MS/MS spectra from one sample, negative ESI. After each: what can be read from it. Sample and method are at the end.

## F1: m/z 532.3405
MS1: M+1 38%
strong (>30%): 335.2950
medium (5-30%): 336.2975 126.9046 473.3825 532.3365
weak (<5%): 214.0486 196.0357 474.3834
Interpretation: Fragments are those of a lysophosphatidylethanolamine. Mass fits LPE 22:2, C27H52NO7P, as [M-H]-. Retention 510 s.

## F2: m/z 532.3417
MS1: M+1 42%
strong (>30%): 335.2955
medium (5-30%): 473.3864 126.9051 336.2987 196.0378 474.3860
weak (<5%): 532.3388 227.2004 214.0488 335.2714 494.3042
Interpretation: Fragment formulas: 335.2955 C22H39O2-, 196.0378 C5H11NO5P-. Level 3: LPE 22:2 | C27H52NO7P | [M-H]-. Retention 513 s.

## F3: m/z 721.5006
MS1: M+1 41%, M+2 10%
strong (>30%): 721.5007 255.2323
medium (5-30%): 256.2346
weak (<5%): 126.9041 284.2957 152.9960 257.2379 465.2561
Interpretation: Assigned ions: 255.2323 C16H31O2-, 152.9960 C3H6O5P-. Head-group and chain ions give phosphatidylglycerol (or its isomer BMP): PG 16:0_16:0, C38H75O10P, [M-H]-. Retention 582 s.

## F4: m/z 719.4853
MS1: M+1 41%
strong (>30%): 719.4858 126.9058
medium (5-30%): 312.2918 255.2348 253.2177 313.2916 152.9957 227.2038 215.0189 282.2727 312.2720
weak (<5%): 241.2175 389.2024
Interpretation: Assigned ions: 253.2177 C16H29O2-, 241.2175 C15H29O2-, 215.0189 C8H7O7-, 152.9957 C3H6O5P-. Lipid: PG 16:0_16:1 (C38H73O10P, [M-H]-). Retention 611 s.

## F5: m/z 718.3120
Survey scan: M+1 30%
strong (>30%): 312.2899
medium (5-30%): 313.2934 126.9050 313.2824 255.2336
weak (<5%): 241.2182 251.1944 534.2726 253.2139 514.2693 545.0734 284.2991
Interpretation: Fragments: 313.2824 C14H33N8-, 255.2336 C16H31O2-. Best formula C36H43F2N9O3S as [M-H]-; not identified further. Retention 628 s.

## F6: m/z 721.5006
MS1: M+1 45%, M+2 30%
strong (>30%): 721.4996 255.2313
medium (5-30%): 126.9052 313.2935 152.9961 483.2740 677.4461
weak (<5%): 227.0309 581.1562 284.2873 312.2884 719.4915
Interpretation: Fragment formulas: 483.2740 C22H44O9P-, 152.9961 C3H6O5P-. [M-H]- of PG 16:0_16:0, C38H75O10P (rule-based lipid annotation). Retention 649 s.

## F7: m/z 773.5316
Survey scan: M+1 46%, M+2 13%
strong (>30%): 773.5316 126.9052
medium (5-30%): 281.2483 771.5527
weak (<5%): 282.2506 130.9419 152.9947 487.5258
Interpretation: Assigned ions: 487.5258 C35H67-, 281.2483 C18H33O2-. Lipid: PG 18:1_18:1 (C42H79O10P, [M-H]-). Retention 656 s.

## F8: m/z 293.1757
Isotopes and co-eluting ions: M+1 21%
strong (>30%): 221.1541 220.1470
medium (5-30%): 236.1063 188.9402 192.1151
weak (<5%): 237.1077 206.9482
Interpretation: The ion is C17H25O4-. Retention 827 s.

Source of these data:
Source: Asparagopsis taxiformis
Mass spectrometer: Bruker timsTOF
Extract: crude extract
Sampling year: 2021
Material: gametophyte thalli
Time: Summer
This injection: sample source: sample
Project: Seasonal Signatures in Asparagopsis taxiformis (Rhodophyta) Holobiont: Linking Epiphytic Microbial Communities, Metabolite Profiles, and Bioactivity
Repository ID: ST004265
